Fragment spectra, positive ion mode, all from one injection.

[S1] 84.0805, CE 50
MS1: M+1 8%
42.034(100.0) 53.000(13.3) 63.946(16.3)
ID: Ion formula C5H10N+; adduct and structure open. Possibly formed in the source. It comes off at 0.1 min.
Assigned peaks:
  42.034: C2H4N+

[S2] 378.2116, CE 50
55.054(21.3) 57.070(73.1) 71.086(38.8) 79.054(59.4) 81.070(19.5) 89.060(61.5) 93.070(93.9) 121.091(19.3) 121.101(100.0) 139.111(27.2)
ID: Ion C17H32NO8+, likely [M+NH4]+ of C17H28O8; structure open. It comes off at 0.8 min.
Assigned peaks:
  139.111: C9H15O+
  121.101: C9H13+
  93.070: C7H9+
  89.060: C4H9O2+
  81.070: C6H9+
  79.054: C6H7+
  71.086: C5H11+
  57.070: C4H9+
  55.054: C4H7+

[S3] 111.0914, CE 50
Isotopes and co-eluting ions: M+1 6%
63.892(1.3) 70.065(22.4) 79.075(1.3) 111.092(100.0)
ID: Ion formula C6H11N2+; adduct and structure open. It comes off at 0.0 min.
Assigned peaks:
  111.092: precursor
  70.065: C4H8N+

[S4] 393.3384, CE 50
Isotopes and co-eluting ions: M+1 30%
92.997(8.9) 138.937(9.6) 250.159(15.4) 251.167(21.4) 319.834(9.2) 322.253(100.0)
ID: Not annotated. It comes off at 0.2 min.

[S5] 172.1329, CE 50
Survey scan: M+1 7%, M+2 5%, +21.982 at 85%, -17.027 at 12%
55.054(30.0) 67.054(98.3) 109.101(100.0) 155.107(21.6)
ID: Ion formula C9H18NO2+; adduct and structure open. It comes off at 0.1 min.
Assigned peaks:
  155.107: C9H15O2+
  109.101: C8H13+
  67.054: C5H7+
  55.054: C4H7+

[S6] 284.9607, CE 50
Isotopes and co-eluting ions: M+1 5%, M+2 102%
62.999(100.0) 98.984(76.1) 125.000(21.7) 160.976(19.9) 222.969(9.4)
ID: Level 2: Tris(2-chloroethyl) phosphate | C6H12Cl3O4P | [M+H]+ | O=P(OCCCl)(OCCCl)OCCCl. It comes off at 0.8 min.

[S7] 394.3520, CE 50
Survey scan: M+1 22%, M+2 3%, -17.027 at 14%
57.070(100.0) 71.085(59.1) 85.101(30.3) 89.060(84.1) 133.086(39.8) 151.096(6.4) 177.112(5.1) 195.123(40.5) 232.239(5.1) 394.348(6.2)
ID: Ion C21H48NO5+, likely [M+NH4]+ of C21H44O5; structure open. It comes off at 0.7 min.
Assigned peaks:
  394.348: precursor
  195.123: C8H19O5+
  151.096: C6H15O4+
  85.101: C6H13+
  71.085: C5H11+
  57.070: C4H9+
Chance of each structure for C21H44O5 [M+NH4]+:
  2-[2-[2-(2-tridecoxyethoxy)ethoxy]ethoxy]ethanol, CCCCCCCCCCCCCOCCOCCOCCOCCO: 30%
  2-[2-[2-[2-(11-methyldodecoxy)ethoxy]ethoxy]ethoxy]ethanol, CC(C)CCCCCCCCCCOCCOCCOCCOCCO: 5%
  something else: 65%

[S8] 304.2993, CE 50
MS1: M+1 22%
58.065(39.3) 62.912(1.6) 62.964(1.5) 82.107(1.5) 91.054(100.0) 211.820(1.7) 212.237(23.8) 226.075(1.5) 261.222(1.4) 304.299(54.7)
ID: Ion formula C21H38N+; adduct and structure open. Likely class: Benzene and substituted derivatives. It comes off at 0.4 min.
Assigned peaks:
  304.299: precursor
  212.237: C14H30N+
  91.054: C7H7+
  58.065: C3H8N+

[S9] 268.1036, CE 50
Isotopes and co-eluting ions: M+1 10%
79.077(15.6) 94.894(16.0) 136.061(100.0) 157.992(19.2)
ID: Ion formula C10H14N5O4+; adduct and structure open. It comes off at 0.7 min.
Assigned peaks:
  136.061: C5H6N5+
Chance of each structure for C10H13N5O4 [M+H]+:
  2-(hydroxymethyl)-5-(2-imino-1H-purin-9-yl)oxolane-3,4-diol, N=c1nc2c(c[nH]1)ncn2C1OC(CO)C(O)C1O: 15%
  Adenosine, Nc1ncnc2c1ncn2C1OC(CO)C(O)C1O: 6%
  2-(6-aminopurin-9-yl)oxane-3,4,5-triol, Nc1ncnc2c1ncn2C1OCC(O)C(O)C1O: 4%
  something else: 75%

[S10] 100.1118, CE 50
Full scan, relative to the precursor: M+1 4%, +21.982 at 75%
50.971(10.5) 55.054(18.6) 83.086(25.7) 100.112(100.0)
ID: Ion formula C6H14N+; adduct and structure open. It comes off at 0.4 min.
Assigned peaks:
  100.112: precursor
  83.086: C6H11+
  55.054: C4H7+

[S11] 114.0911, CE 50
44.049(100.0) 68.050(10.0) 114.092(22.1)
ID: Ion formula C6H12NO+; adduct and structure open. It comes off at 0.4 min.
Assigned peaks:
  114.092: precursor
  68.050: C4H6N+
  44.049: C2H6N+

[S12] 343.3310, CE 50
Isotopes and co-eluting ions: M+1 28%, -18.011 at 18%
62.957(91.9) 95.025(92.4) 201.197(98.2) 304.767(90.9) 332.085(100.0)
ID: Unknown. It comes off at 0.5 min.

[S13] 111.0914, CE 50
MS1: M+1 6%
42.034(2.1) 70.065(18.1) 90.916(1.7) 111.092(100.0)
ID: Ion formula C6H11N2+; adduct and structure open. It comes off at 0.6 min.
Assigned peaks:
  111.092: precursor
  70.065: C4H8N+
  42.034: C2H4N+

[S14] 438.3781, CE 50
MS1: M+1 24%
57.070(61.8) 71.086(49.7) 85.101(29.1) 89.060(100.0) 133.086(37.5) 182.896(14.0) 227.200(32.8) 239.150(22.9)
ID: Ion C23H52NO6+, likely [M+NH4]+ of C23H48O6; structure open. Likely class: Organooxygen compounds. It comes off at 0.8 min.
Assigned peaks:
  239.150: C10H23O6+
  227.200: C14H27O2+
  85.101: C6H13+
  71.086: C5H11+
  57.070: C4H9+
Chance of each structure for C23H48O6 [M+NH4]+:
  2-[2-[2-[2-(2-tridecoxyethoxy)ethoxy]ethoxy]ethoxy]ethanol, CCCCCCCCCCCCCOCCOCCOCCOCCOCCO: 30%
  something else: 70%

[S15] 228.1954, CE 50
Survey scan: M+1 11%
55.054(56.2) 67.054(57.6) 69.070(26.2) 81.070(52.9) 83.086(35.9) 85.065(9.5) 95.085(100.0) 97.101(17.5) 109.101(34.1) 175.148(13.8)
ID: Ion formula C13H26NO2+; adduct and structure open. It comes off at 0.8 min.
Assigned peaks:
  175.148: C13H19+
  109.101: C8H13+
  97.101: C7H13+
  95.085: C7H11+
  85.065: C5H9O+
  83.086: C6H11+
  81.070: C6H9+
  69.070: C5H9+
  67.054: C5H7+
  55.054: C4H7+

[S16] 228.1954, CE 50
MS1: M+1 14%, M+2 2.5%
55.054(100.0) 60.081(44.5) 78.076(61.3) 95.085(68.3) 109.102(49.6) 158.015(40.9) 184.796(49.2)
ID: Ion formula C13H26NO2+; adduct and structure open. It comes off at 0.5 min.
Assigned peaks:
  109.102: C8H13+
  95.085: C7H11+
  60.081: C3H10N+
  55.054: C4H7+

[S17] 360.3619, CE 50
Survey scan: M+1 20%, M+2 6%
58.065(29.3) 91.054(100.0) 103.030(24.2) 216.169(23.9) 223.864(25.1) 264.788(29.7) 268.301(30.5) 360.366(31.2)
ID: [M]+ of C25H46N: Cetalkonium, CCCCCCCCCCCCCCCC[N+](C)(C)Cc1ccccc1, or an isomer much like it. It comes off at 0.4 min.
Assigned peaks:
  360.366: precursor
  268.301: C18H38N+
  91.054: C7H7+
  58.065: C3H8N+
Chance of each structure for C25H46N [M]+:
  Cetalkonium, CCCCCCCCCCCCCCCC[N+](C)(C)Cc1ccccc1: 46%
  something else: 54%

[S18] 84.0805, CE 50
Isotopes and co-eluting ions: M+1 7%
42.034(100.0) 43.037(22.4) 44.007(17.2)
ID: Ion formula C5H10N+; adduct and structure open. Possibly formed in the source. It comes off at 0.5 min.
Assigned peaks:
  42.034: C2H4N+

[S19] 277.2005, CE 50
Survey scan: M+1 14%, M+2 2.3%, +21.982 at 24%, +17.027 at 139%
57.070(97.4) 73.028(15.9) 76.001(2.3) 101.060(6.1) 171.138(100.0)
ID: Ion C14H29O5+, likely [M+H]+ of C14H28O5; structure open. It comes off at 0.8 min.
Assigned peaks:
  171.138: C10H19O2+
  101.060: C5H9O2+
  73.028: C3H5O2+
  57.070: C4H9+
Chance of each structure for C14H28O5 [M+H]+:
  2-[2-(2-hydroxyethoxy)ethoxy]ethyl 2-propylpentanoate, CCCC(CCC)C(=O)OCCOCCOCCO: 21%
  2-[2-(2-hydroxyethoxy)ethoxy]ethyl 2-ethylhexanoate, CCCCC(CC)C(=O)OCCOCCOCCO: 12%
  something else: 67%

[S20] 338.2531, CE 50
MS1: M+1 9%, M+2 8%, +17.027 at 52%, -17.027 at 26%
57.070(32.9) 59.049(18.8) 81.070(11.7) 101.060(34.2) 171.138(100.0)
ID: Ion formula C16H36NO6+; adduct and structure open. It comes off at 0.8 min.
Assigned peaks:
  171.138: C10H19O2+
  101.060: C5H9O2+
  81.070: C6H9+
  59.049: C3H7O+
  57.070: C4H9+

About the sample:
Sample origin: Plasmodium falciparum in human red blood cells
Instrument: Thermo Orbitrap Exploris 240
Time: 8 h
Dose: 41 µM
Health: infected
Strain: PfD7-GFP
Material: red blood cells
Run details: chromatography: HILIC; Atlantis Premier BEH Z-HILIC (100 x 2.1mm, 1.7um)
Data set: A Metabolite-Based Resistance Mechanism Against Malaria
